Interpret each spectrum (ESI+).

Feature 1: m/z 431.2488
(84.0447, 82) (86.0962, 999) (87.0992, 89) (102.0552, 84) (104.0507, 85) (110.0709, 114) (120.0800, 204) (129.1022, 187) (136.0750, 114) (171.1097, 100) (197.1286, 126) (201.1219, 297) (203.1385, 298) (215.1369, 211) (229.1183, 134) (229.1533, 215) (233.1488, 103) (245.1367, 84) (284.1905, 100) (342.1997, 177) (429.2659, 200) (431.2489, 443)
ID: C19H35N4O7+; most likely C19H34N4O7 as [M+H]+. No structure assigned. Confidence 0.93. Eluted at 2.6 min.
Fragment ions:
431.2489: C19H35N4O7+ precursor
342.1997: C16H28N3O5+ (loss of C3H7NO2)
245.1367: C12H21O5+ (loss of C7H14N4O2)
233.1488: C10H21N2O4+ (loss of C9H14N2O3)
229.1533: C11H21N2O3+
229.1183: C10H17N2O4+
215.1369: C10H19N2O3+
203.1385: C9H19N2O3+
201.1219: C9H17N2O3+
197.1286: C10H17N2O2+
136.0750: C8H10NO+
129.1022: C6H13N2O+
120.0800: C8H10N+
110.0709: C5H8N3+
102.0552: C4H8NO2+
86.0962: C5H12N+
84.0447: C4H6NO+

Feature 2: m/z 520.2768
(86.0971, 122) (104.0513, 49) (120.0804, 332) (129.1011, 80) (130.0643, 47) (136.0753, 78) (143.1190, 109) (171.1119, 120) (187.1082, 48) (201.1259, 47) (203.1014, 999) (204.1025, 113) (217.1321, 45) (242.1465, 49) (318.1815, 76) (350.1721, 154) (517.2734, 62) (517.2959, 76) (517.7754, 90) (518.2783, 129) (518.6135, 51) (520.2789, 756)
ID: C25H38N5O7+; most likely C25H37N5O7 as [M+H]+. No structure assigned. Confidence 0.91. Eluted at 2.6 min.
Fragment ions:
520.2789: C25H38N5O7+ precursor
318.1815: C17H24N3O3+
242.1465: C6H20N5O5+
217.1321: C13H17N2O+
203.1014: C8H15N2O4+
201.1259: C14H17O+
187.1082: C8H15N2O3+
171.1119: C8H15N2O2+
136.0753: C8H10NO+
130.0643: C9H8N+
129.1011: C6H13N2O+
120.0804: C8H10N+
86.0971: C5H12N+

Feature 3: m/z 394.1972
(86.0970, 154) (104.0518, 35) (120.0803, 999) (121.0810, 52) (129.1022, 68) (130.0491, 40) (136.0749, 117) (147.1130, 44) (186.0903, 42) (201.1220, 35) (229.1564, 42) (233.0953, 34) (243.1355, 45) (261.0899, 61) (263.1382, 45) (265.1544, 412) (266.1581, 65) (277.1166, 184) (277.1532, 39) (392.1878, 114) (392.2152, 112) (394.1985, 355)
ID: C19H28N3O6+; most likely C19H27N3O6 as [M+H]+. No structure assigned. Confidence 0.93. Eluted at 2.6 min.
Fragment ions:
394.1985: C19H28N3O6+ precursor
277.1166: C14H17N2O4+ (loss of C5H11NO2)
265.1544: C14H21N2O3+ (loss of C5H7NO3)
263.1382: C14H19N2O3+ (loss of C5H9NO3)
261.0899: C18H13O2+ (loss of CH15N3O4)
186.0903: C12H12NO+
147.1130: C6H15N2O2+
136.0749: C8H10NO+
129.1022: C6H13N2O+
120.0803: C8H10N+
86.0970: C5H12N+
Ranked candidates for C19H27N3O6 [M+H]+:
CC(C)C(NC(=O)C(Cc1ccccc1)NC(=O)CCC(N)C(=O)O)C(=O)O (in silico), p=0.10
none of these, p=0.90

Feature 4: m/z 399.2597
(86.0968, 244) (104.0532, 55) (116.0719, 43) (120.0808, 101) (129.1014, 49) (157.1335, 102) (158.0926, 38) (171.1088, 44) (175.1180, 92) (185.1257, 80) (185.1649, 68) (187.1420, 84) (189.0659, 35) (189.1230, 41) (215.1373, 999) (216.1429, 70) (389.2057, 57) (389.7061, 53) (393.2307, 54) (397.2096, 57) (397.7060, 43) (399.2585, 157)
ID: C19H35N4O5+; most likely C19H34N4O5 as [M+H]+. No structure assigned. Class: Polypeptides. Confidence 0.94. Eluted at 2.6 min.
Fragment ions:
399.2585: C19H35N4O5+ precursor
215.1373: C10H19N2O3+ (loss of C9H16N2O2)
189.1230: C8H17N2O3+
185.1649: C10H21N2O+
175.1180: C6H15N4O2+
157.1335: C8H17N2O+
129.1014: C6H13N2O+
120.0808: C8H10N+
86.0968: C5H12N+
Ranked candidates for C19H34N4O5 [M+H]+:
CCC(C)C(N)C(=O)NC(C)C(=O)NC(C(=O)N1CCCC1C(=O)O)C(C)C, p=0.09
CCC(C)C(NC(=O)C(C)N)C(=O)N1CCCC1C(=O)NC(C(=O)O)C(C)C (in silico), p=0.04
none of these, p=0.87

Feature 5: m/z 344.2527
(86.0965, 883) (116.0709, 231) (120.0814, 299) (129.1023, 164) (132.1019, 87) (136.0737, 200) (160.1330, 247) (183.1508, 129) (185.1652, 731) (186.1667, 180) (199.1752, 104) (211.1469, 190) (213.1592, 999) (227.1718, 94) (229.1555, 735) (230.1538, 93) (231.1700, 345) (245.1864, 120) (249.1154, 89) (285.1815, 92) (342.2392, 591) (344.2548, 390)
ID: C17H34N3O4+; most likely C17H33N3O4 as [M+H]+. No structure assigned. Confidence 0.96. Eluted at 2.8 min.
Fragment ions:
344.2548: C17H34N3O4+ precursor
285.1815: C14H25N2O4+ (loss of C3H9N)
245.1864: C12H25N2O3+ (loss of C5H9NO)
231.1700: C11H23N2O3+ (loss of C6H11NO)
230.1538: C15H20NO+ (loss of C2H14N2O3)
229.1555: C11H21N2O3+ (loss of C6H13NO)
213.1592: C11H21N2O2+ (loss of C6H13NO2)
211.1469: C16H19+ (loss of CH15N3O4)
185.1652: C10H21N2O+ (loss of C7H13NO3)
160.1330: C8H18NO2+ (loss of C9H16N2O2)
132.1019: C6H14NO2+
129.1023: C6H13N2O+
120.0814: C8H10N+
116.0709: C5H10NO2+
86.0965: C5H12N+

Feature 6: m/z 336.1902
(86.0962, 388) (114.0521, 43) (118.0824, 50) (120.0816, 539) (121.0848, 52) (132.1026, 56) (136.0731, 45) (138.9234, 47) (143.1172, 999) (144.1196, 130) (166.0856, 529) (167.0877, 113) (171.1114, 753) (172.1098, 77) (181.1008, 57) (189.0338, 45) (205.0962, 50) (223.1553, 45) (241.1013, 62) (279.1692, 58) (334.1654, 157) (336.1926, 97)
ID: C17H26N3O4+; most likely C17H25N3O4 as [M+H]+. No structure assigned. Confidence 0.97. Eluted at 3.0 min.
Fragment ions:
336.1926: C17H26N3O4+ precursor
279.1692: C15H23N2O3+ (loss of C2H3NO)
205.0962: C11H13N2O2+ (loss of C6H13NO2)
181.1008: C14H13+ (loss of C3H13N3O4)
171.1114: C8H15N2O2+ (loss of C9H11NO2)
166.0856: C9H12NO2+ (loss of C8H14N2O2)
143.1172: C7H15N2O+ (loss of C10H11NO3)
132.1026: C6H14NO2+
120.0816: C8H10N+
86.0962: C5H12N+
Ranked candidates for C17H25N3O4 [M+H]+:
Gly-Leu-Phe, CC(C)CC(NC(=O)CN)C(=O)NC(Cc1ccccc1)C(=O)O, p=0.30
Gly-Ile-Phe, CCC(C)C(NC(=O)CN)C(=O)NC(Cc1ccccc1)C(=O)O, p=0.07
none of these, p=0.63

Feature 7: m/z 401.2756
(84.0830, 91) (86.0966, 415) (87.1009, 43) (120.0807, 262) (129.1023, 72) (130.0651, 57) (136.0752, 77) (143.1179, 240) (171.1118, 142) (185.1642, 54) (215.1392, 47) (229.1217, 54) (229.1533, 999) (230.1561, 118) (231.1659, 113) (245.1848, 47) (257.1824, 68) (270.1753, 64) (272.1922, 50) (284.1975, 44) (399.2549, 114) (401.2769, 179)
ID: C19H37N4O5+; most likely C19H36N4O5 as [M+H]+. No structure assigned. Confidence 0.94. Eluted at 3.0 min.
Fragment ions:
401.2769: C19H37N4O5+ precursor
245.1848: C12H25N2O3+ (loss of C7H12N2O2)
229.1533: C11H21N2O3+ (loss of C8H16N2O2)
215.1392: C10H19N2O3+ (loss of C9H18N2O2)
185.1642: C10H21N2O+
171.1118: C8H15N2O2+
143.1179: C7H15N2O+
136.0752: C8H10NO+
130.0651: C9H8N+
129.1023: C6H13N2O+
120.0807: C8H10N+
86.0966: C5H12N+

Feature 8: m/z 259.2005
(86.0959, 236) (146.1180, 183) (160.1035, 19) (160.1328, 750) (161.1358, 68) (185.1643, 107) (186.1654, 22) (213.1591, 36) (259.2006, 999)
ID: C13H27N2O3+; most likely C13H26N2O3 as [M+H]+. No structure assigned. Class: Carboxylic acids and derivatives. Confidence 0.99. Eluted at 3.2 min.
Fragment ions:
259.2006: C13H27N2O3+ precursor
213.1591: C11H21N2O2+ (loss of C2H6O)
185.1643: C10H21N2O+ (loss of C3H6O2)
160.1328: C8H18NO2+ (loss of C5H9NO)
146.1180: C7H16NO2+ (loss of C6H11NO)
86.0959: C5H12N+ (loss of C8H15NO3)

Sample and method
Organism: Mus musculus
Acquired on: maXis
Run details: time: 11 months; method: reverse phase C18, ESI positive, maXis Impact HD; extract: ethanol-water (9:1); antibiotics: none; health: NASH, obesity, HCC; genotype: wild type; treatment: high-fat diet; strain: C57Bl/6; material: feces
Title: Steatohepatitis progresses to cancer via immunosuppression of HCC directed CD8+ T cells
